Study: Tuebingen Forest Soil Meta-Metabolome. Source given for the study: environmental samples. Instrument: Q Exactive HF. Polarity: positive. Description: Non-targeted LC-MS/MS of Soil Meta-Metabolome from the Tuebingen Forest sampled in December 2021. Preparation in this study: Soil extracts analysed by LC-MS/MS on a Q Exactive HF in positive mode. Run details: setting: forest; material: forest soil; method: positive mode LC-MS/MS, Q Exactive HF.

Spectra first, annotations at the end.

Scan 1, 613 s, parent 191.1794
mz:55.0549 ab:97 [C4H7+]
mz:57.0705 ab:71 [C4H9+]
mz:67.0548 ab:99 [C5H7+]
mz:69.0705 ab:265 [C5H9+]
mz:79.0547 ab:104 [C6H7+]
mz:81.0703 ab:167 [C6H9+]
mz:83.0862 ab:138 [C6H11+]
mz:93.0703 ab:301 [C7H9+ loss of C7H14]
mz:95.0859 ab:562 [C7H11+ loss of C7H12]
mz:96.0893 ab:58
mz:97.1014 ab:65 [C7H13+ loss of C7H10]
mz:105.0701 ab:92 [C8H9+ loss of C6H14]
mz:107.0859 ab:397 [C8H11+ loss of C6H12]
mz:109.1014 ab:439 [C8H13+ loss of C6H10]
mz:110.1048 ab:54
mz:119.0858 ab:61 [C9H11+ loss of C5H12]
mz:121.1014 ab:547
mz:122.1048 ab:58
mz:123.1169 ab:77
mz:131.0854 ab:45
mz:133.1010 ab:114
mz:135.0440 ab:54
mz:135.1168 ab:875
mz:136.1200 ab:84
mz:147.1168 ab:121
mz:149.1324 ab:362 [C11H17+ loss of C3H6]
mz:152.1429 ab:45
mz:191.1793 ab:999 [C14H23+ precursor]
Scan 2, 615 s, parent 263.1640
mz:55.0549 ab:450 [C4H7+]
mz:57.0705 ab:186 [C4H9+]
mz:67.0548 ab:112 [C5H7+]
mz:69.0705 ab:339 [C5H9+]
mz:71.0861 ab:72 [C5H11+]
mz:81.0704 ab:205 [C6H9+]
mz:83.0860 ab:292 [C6H11+]
mz:93.0702 ab:76 [C7H9+]
mz:95.0859 ab:205 [C7H11+]
mz:97.1016 ab:240 [C7H13+]
mz:109.1014 ab:124 [C8H13+]
mz:111.1171 ab:86 [C8H15+]
mz:121.1013 ab:110
mz:123.0441 ab:999 [C7H7O2+]
mz:124.0475 ab:81
mz:135.1168 ab:105
mz:137.0596 ab:157 [C8H9O2+]
mz:149.0597 ab:441 [C9H9O2+]
mz:151.0389 ab:144 [C8H7O3+]
mz:161.0596 ab:579 [C10H9O2+]
mz:162.0629 ab:76
mz:163.0753 ab:178 [C10H11O2+]
mz:165.0545 ab:208 [C9H9O3+ loss of C7H14]
mz:175.0752 ab:381 [C11H11O2+ loss of C5H12O]
mz:189.0909 ab:66 [C12H13O2+ loss of C4H10O]
mz:245.1532 ab:62 [C16H21O2+ loss of H2O]
mz:247.2417 ab:78
mz:263.1638 ab:629 [C16H23O3+ precursor]
Scan 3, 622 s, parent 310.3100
mz:55.0549 ab:299 [C4H7+]
mz:57.0705 ab:513 [C4H9+]
mz:58.0739 ab:23
mz:60.0450 ab:793 [C2H6NO+]
mz:67.0548 ab:30
mz:69.0705 ab:999 [C5H9+]
mz:70.0738 ab:43
mz:71.0861 ab:355 [C5H11+]
mz:72.0894 ab:24
mz:81.0704 ab:61 [C6H9+]
mz:83.0860 ab:909 [C6H11+]
mz:84.0893 ab:66
mz:85.1017 ab:185 [C6H13+]
mz:86.0969 ab:37
mz:95.0858 ab:41 [C7H11+]
mz:97.1015 ab:824 [C7H13+]
mz:98.1047 ab:69
mz:111.1170 ab:432 [C8H15+]
mz:112.1203 ab:44
mz:125.1325 ab:124 [C9H17+]
mz:128.1434 ab:69 [C8H18N+]
mz:139.1481 ab:34
mz:156.1744 ab:39
mz:170.1898 ab:35
mz:185.0956 ab:41
mz:268.2996 ab:427 [C18H38N+ loss of C2H2O]
mz:269.3031 ab:86
mz:310.3108 ab:170 [C20H40NO+ precursor]
Scan 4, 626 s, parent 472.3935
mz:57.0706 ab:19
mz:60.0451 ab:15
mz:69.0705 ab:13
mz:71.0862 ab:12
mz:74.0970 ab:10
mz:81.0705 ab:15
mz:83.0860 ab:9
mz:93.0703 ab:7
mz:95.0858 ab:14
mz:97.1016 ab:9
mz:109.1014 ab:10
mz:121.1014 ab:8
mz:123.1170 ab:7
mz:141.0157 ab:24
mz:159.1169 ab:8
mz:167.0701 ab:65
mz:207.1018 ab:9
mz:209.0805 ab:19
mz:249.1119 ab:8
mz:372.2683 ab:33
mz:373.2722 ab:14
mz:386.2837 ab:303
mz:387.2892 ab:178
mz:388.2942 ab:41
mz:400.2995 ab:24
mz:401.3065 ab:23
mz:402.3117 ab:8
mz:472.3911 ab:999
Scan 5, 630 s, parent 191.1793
mz:55.0548 ab:65 [C4H7+]
mz:57.0705 ab:71 [C4H9+]
mz:67.0548 ab:37 [C5H7+]
mz:69.0705 ab:263 [C5H9+]
mz:79.0547 ab:35 [C6H7+]
mz:81.0703 ab:101 [C6H9+]
mz:83.0859 ab:166 [C6H11+]
mz:93.0704 ab:230 [C7H9+ loss of C7H14]
mz:94.0736 ab:26
mz:95.0859 ab:527 [C7H11+ loss of C7H12]
mz:96.0891 ab:49
mz:97.1014 ab:75 [C7H13+ loss of C7H10]
mz:107.0858 ab:314 [C8H11+ loss of C6H12]
mz:108.0888 ab:34
mz:109.1014 ab:460 [C8H13+ loss of C6H10]
mz:119.0860 ab:23
mz:121.1012 ab:489
mz:122.1041 ab:53
mz:123.1168 ab:83
mz:135.1167 ab:767
mz:136.1196 ab:77
mz:147.1162 ab:25
mz:148.1247 ab:25
mz:149.0962 ab:31
mz:149.1326 ab:317 [C11H17+ loss of C3H6]
mz:150.1360 ab:34
mz:152.1432 ab:28
mz:191.1793 ab:999 [C14H23+ precursor]
Scan 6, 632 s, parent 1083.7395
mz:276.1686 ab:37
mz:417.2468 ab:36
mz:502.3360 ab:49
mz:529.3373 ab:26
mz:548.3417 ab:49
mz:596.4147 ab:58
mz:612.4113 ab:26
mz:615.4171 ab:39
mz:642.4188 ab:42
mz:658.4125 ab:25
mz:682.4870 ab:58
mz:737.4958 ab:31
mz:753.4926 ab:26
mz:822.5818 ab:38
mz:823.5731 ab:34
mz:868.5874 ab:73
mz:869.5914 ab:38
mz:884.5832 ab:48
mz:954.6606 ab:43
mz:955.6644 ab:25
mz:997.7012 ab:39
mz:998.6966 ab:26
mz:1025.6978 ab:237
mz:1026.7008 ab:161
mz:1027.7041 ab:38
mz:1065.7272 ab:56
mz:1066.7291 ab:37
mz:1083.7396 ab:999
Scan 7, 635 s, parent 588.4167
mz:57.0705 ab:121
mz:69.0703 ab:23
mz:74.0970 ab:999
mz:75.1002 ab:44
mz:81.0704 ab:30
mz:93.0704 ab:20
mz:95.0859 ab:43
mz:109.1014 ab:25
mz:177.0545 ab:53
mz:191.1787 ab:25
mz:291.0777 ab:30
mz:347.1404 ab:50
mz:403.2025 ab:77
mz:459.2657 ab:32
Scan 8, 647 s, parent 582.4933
mz:55.0549 ab:38
mz:57.0705 ab:981 [C4H9+]
mz:58.0740 ab:47
mz:59.0498 ab:139 [C3H7O+]
mz:60.0450 ab:138
mz:69.0705 ab:89 [C5H9+]
mz:71.0861 ab:999 [C5H11+]
mz:72.0894 ab:47
mz:74.0970 ab:236
mz:81.0704 ab:77 [C6H9+]
mz:83.0860 ab:86 [C6H11+]
mz:85.1017 ab:651 [C6H13+]
mz:86.1050 ab:42
mz:87.0444 ab:35
mz:89.0602 ab:632
mz:90.0633 ab:38
mz:93.0703 ab:36
mz:95.0860 ab:65 [C7H11+]
mz:97.1017 ab:57 [C7H13+]
mz:99.1172 ab:92 [C7H15+]
mz:109.1012 ab:47 [C8H13+]
mz:113.1327 ab:47 [C8H17+]
mz:127.1482 ab:40 [C9H19+]
mz:133.0860 ab:313
mz:141.1636 ab:37
mz:157.1009 ab:41
mz:177.1122 ab:75
mz:217.2106 ab:34
Scan 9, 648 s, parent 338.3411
mz:55.0549 ab:105 [C4H7+]
mz:57.0705 ab:235 [C4H9+]
mz:60.0450 ab:999 [C2H6NO+]
mz:61.0484 ab:26
mz:69.0705 ab:285 [C5H9+]
mz:71.0861 ab:196 [C5H11+]
mz:72.0450 ab:236 [C3H6NO+]
mz:83.0860 ab:234 [C6H11+]
mz:85.1016 ab:110 [C6H13+]
mz:97.1015 ab:187 [C7H13+]
mz:111.1170 ab:128 [C8H15+]
mz:125.1324 ab:43 [C9H17+]
mz:256.2624 ab:33
mz:296.3307 ab:76 [C20H42N+ loss of C2H2O]
mz:297.3356 ab:24
mz:338.3412 ab:369 [C22H44NO+ precursor]
Scan 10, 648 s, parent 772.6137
mz:55.0549 ab:23
mz:57.0341 ab:34
mz:57.0705 ab:999 [C4H9+]
mz:58.0739 ab:50
mz:59.0498 ab:424 [C3H7O+]
mz:69.0705 ab:54 [C5H9+]
mz:71.0861 ab:934 [C5H11+]
mz:72.0894 ab:58
mz:74.0970 ab:106
mz:81.0705 ab:34
mz:83.0860 ab:39
mz:85.1016 ab:573 [C6H13+]
mz:86.1049 ab:35
mz:87.0445 ab:36
mz:89.0601 ab:212 [C4H9O2+]
mz:95.0860 ab:35
mz:97.1015 ab:41 [C7H13+]
mz:99.1172 ab:81 [C7H15+]
mz:101.0965 ab:22
mz:111.1168 ab:23
mz:113.1327 ab:52 [C8H17+]
mz:117.0912 ab:115 [C6H13O2+]
mz:121.0648 ab:22
mz:127.1482 ab:32
mz:133.0859 ab:86
mz:183.2103 ab:33
mz:199.1691 ab:172 [C12H23O2+]
mz:255.2318 ab:79 [C16H31O2+]
Scan 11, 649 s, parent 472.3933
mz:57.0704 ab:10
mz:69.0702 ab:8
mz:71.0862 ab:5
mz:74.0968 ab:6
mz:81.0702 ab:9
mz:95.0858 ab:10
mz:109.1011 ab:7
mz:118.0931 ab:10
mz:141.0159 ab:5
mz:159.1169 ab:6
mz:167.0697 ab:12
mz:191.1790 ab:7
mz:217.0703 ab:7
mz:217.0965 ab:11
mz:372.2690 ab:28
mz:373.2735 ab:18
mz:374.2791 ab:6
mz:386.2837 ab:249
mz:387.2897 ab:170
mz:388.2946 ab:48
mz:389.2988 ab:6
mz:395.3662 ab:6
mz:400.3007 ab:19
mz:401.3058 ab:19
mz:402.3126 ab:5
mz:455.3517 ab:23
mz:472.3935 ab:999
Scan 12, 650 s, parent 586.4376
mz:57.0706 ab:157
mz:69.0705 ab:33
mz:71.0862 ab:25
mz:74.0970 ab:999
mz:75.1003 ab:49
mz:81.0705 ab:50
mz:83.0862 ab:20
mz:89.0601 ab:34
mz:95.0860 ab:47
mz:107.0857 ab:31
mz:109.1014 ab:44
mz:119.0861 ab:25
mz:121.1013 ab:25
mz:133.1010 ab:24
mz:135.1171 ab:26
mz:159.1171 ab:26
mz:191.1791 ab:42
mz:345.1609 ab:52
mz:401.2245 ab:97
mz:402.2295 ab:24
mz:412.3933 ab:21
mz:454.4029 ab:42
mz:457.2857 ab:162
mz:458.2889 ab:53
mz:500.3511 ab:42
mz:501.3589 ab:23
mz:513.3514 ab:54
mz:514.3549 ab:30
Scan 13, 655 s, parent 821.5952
mz:69.0705 ab:9 [C5H9+]
mz:74.0970 ab:16
mz:81.0703 ab:6 [C6H9+]
mz:83.0860 ab:8 [C6H11+]
mz:89.0602 ab:9 [C4H9O2+]
mz:95.0858 ab:6 [C7H11+]
mz:97.1015 ab:8 [C7H13+]
mz:109.1015 ab:5 [C8H13+]
mz:141.0156 ab:66
mz:821.5944 ab:999 [C42H86NaO13+ precursor]
Scan 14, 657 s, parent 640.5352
mz:55.0549 ab:25
mz:57.0705 ab:932 [C4H9+]
mz:58.0739 ab:51
mz:59.0498 ab:304 [C3H7O+]
mz:69.0705 ab:56 [C5H9+]
mz:71.0861 ab:999 [C5H11+]
mz:72.0894 ab:63
mz:74.0970 ab:201
mz:81.0702 ab:32
mz:83.0859 ab:61 [C6H11+]
mz:85.1017 ab:656 [C6H13+]
mz:86.1049 ab:40
mz:87.0444 ab:24
mz:89.0602 ab:320
mz:95.0859 ab:38
mz:97.1015 ab:57 [C7H13+]
mz:99.1172 ab:85 [C7H15+]
mz:109.1015 ab:24
mz:111.1170 ab:29
mz:113.1327 ab:48 [C8H17+]
mz:117.0911 ab:66 [C6H13O2+]
mz:127.1481 ab:35
mz:133.0859 ab:168
mz:141.1637 ab:29
mz:155.1794 ab:24
mz:177.1122 ab:34
mz:211.2418 ab:28
mz:239.1490 ab:31
Scan 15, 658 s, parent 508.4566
mz:57.0342 ab:60 [C3H5O+]
mz:57.0705 ab:999 [C4H9+]
mz:58.0739 ab:45
mz:59.0498 ab:651 [C3H7O+]
mz:60.0532 ab:26
mz:69.0705 ab:36
mz:71.0861 ab:940 [C5H11+]
mz:72.0894 ab:54
mz:83.0859 ab:33
mz:85.1016 ab:598 [C6H13+]
mz:86.1049 ab:36
mz:97.1016 ab:28
mz:99.1172 ab:94 [C7H15+]
mz:113.1327 ab:59 [C8H17+]
mz:117.0911 ab:164 [C6H13O2+]
mz:127.1483 ab:41 [C9H19+]
mz:183.2104 ab:32
Scan 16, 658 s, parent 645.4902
mz:55.0549 ab:6 [C4H7+]
mz:57.0706 ab:9 [C4H9+]
mz:69.0705 ab:14 [C5H9+]
mz:71.0862 ab:5 [C5H11+]
mz:74.0970 ab:13
mz:81.0703 ab:7 [C6H9+]
mz:83.0860 ab:11 [C6H11+]
mz:89.0602 ab:15
mz:95.0858 ab:9 [C7H11+]
mz:97.1015 ab:11 [C7H13+]
mz:109.1015 ab:6 [C8H13+]
mz:133.0861 ab:6
mz:141.0157 ab:98
mz:216.9015 ab:7
mz:645.4904 ab:999 [C34H70NaO9+ precursor]
Scan 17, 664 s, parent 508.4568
mz:55.0550 ab:22
mz:57.0706 ab:390 [C4H9+]
mz:58.0739 ab:21
mz:59.0498 ab:59 [C3H7O+]
mz:67.0549 ab:24
mz:69.0704 ab:44 [C5H9+]
mz:71.0861 ab:266 [C5H11+]
mz:73.0653 ab:33
mz:74.0970 ab:999
mz:75.1003 ab:24
mz:81.0705 ab:40 [C6H9+]
mz:83.0861 ab:39
mz:85.1017 ab:160 [C6H13+]
mz:89.0602 ab:576
mz:90.0637 ab:22
mz:95.0859 ab:54 [C7H11+]
mz:97.1015 ab:47 [C7H13+]
mz:99.1173 ab:26
mz:109.1016 ab:36
mz:133.0860 ab:226
mz:177.1125 ab:33
mz:239.1487 ab:33
Scan 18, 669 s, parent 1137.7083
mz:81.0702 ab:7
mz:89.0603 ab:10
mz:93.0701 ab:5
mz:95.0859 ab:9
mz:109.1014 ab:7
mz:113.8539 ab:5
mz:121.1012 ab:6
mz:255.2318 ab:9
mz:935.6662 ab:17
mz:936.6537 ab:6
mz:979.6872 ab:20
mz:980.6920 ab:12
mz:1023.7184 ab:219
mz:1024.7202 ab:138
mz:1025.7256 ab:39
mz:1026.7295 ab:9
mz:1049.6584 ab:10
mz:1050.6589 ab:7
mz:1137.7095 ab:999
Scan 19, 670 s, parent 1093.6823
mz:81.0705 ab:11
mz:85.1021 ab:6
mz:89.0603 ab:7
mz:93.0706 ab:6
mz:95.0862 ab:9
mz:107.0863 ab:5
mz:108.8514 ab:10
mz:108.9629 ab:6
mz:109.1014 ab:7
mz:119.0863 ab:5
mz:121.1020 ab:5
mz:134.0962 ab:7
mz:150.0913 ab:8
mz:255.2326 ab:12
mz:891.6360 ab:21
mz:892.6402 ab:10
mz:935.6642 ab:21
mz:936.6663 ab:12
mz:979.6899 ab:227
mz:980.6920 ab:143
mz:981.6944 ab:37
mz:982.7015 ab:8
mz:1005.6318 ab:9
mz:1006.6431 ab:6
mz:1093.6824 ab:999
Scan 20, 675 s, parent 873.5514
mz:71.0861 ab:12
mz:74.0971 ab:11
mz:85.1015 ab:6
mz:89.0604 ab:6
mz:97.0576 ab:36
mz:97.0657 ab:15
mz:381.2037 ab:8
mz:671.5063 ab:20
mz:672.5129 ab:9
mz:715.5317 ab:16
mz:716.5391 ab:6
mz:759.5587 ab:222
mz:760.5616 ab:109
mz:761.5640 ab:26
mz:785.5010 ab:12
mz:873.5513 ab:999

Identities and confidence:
1 (191.1794): Ion formula C14H23+; adduct and structure open. (p = 1.00)
2 (263.1640): Ion formula C16H23O3+; adduct and structure open.
3 (310.3100): Ion formula C20H40NO+; adduct and structure open.
Ranked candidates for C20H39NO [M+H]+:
- 0.30 N-[(Z)-octadec-9-enyl]acetamide, CCCCCCCCC=CCCCCCCCCNC(C)=O
- 0.70 other
4 (472.3935): Unknown.
5 (191.1793): Ion formula C14H23+; adduct and structure open. (p = 1.00)
6 (1083.7395): No confident match or formula.
7 (588.4167): Not annotated.
8 (582.4933): Ion formula C31H68NO8+; adduct and structure open.
9 (338.3411): Ion formula C22H44NO+; adduct and structure open. Possibly formed in the source.
10 (772.6137): C40H86NO12+; most likely C40H82O12 as [M+NH4]+. No structure assigned. Class: Organooxygen compounds.
Ranked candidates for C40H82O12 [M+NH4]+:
- 0.12 CCCCCCCCCCCCCCOCC(C)OCC(C)OCC(C)OCC(C)OCCOCCOCCOCCOCCOCCOCCO (in silico)
- 0.05 CCCCCCCCCCCCOCC(C)OCC(C)OCC(C)OCC(C)OCC(C)OCC(C)OCCOCCOCCOCCOCCO
- 0.03 CCCCCCCCCCCCCOCC(C)OCC(C)OCC(C)OCC(C)OCC(C)OCCOCCOCCOCCOCCOCCO
- 0.80 other
11 (472.3933): Unassigned.
12 (586.4376): Not annotated.
13 (821.5952): C42H86NaO13+; most likely C42H86O13 as [M+Na]+. No structure assigned. Class: Organooxygen compounds. Another ion of the same compound would help confirm this. (p = 0.91)
14 (640.5352): Ion formula C34H74NO9+; adduct and structure open. Class: Organooxygen compounds. (p = 0.97)
15 (508.4566): C28H62NO6+; most likely C28H58O6 as [M+NH4]+. No structure assigned. (p = 0.92).
Ranked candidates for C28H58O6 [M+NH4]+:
- 0.09 CCCCCCCCCCCCCOCC(C)OCC(C)OCC(C)OCC(C)OCC(C)O (in silico)
- 0.04 CCCCCCCCCCCCCCCCOCC(C)OCC(C)OCCOCCOCCO (in silico)
- 0.87 other
16 (645.4902): C34H70NaO9+; most likely C34H70O9 as [M+Na]+. No structure assigned. Class: Organooxygen compounds. Another ion of the same compound would help confirm this.
17 (508.4568): Ion formula C28H62NO6+; adduct and structure open. Class: Organooxygen compounds.
18 (1137.7083): Unknown.
19 (1093.6823): No annotation.
20 (873.5514): No annotation.
